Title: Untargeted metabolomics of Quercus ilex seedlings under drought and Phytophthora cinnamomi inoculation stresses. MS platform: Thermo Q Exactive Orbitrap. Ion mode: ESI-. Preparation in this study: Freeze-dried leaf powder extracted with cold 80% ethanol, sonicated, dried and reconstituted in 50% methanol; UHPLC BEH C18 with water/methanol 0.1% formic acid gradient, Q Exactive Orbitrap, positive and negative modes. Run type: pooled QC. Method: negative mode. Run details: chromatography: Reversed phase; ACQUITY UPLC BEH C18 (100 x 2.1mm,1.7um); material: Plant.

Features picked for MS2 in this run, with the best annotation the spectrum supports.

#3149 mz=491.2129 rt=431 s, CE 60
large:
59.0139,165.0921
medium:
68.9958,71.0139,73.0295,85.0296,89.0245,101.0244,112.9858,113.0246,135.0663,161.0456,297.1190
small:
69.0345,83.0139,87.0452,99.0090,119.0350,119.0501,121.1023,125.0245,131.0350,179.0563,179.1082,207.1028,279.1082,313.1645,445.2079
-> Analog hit: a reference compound | CC(CCc1ccc(O)cc1)OC1OC(COC2OCC(O)(CO)C2O)C(O)C(O)C1O | [M+HCOO]- | delta -13.9793 | +H2 -O. Likely C21H34O10, observed as [M+HCOO]-. The scaffold is a hypothesis.
Assigned peaks: 59.0139 C2H3O2-; 69.0345 C4H5O-; 71.0139 C3H3O2-; 73.0295 C3H5O2-; 83.0139 C4H3O2-; 85.0296 C4H5O2-; 87.0452 C4H7O2-; 89.0245 C3H5O3-; 99.0090 C4H3O3-; 101.0244 C4H5O3-; 113.0246 C5H5O3-; 119.0350 C4H7O4-; 125.0245 C6H5O3-; 131.0350 C5H7O4-; 161.0456 C6H9O5-; 165.0921 C10H13O2-

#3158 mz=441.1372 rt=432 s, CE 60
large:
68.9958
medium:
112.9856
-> Composition C18H26NaO11-; not identified further. Another ion of the same compound would help confirm this. (p = 0.97).
Assigned peaks: 68.9958 CH2NaO2-; 112.9856 C2H2NaO4-

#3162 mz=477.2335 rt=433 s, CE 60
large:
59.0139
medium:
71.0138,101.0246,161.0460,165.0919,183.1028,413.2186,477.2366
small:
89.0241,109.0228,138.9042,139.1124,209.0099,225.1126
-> Composition C22H37O11-; not identified further. (p = 0.98).
Assigned peaks: 59.0139 C2H3O2-; 71.0138 C3H3O2-; 89.0241 C3H5O3-; 101.0246 C4H5O3-; 139.1124 C9H15O-; 161.0460 C6H9O5-; 165.0919 C10H13O2-; 183.1028 C10H15O3-; 209.0099 C9H5O6-; 225.1126 C12H17O4-; 413.2186 C21H33O8- (CH2O2 + H2O lost); 477.2366 C22H37O11- precursor

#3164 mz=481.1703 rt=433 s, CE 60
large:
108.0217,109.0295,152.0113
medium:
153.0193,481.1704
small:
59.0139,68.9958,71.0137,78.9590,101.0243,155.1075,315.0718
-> C23H29O11-; most likely C23H30O11 as [M-H]-. No structure assigned. Class: Saccharolipids. (p = 0.99).
Candidates for C23H30O11 [M-H]-, with the chance of each: 15% CC(C)(O)C1CC=C(C(=O)OCC2OC(Oc3ccc(O)c(C(=O)O)c3)C(O)C(O)C2O)CC1 (in silico); 85% other
Assigned peaks: 59.0139 C2H3O2-; 71.0137 C3H3O2-; 101.0243 C4H5O3-; 108.0217 C6H4O2-•; 109.0295 C6H5O2-; 152.0113 C7H4O4-•; 153.0193 C7H5O4-; 155.1075 C9H15O2-; 315.0718 C13H15O9-; 481.1704 C23H29O11- precursor

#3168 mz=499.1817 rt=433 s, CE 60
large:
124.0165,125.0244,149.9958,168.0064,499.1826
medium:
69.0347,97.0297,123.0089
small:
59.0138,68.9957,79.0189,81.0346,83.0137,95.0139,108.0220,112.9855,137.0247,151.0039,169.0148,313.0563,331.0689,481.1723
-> C23H31O12-; most likely C23H32O12 as [M-H]-. No structure assigned. (p = 1.00).
Assigned peaks: 59.0138 C2H3O2-; 69.0347 C4H5O-; 83.0137 C4H3O2-; 95.0139 C5H3O2-; 97.0297 C5H5O2-; 124.0165 C6H4O3-•; 125.0244 C6H5O3-; 137.0247 C7H5O3-; 168.0064 C7H4O5-•; 169.0148 C7H5O5-; 313.0563 C13H13O9-; 481.1723 C23H29O11- (H2O lost); 499.1826 C23H31O12- precursor
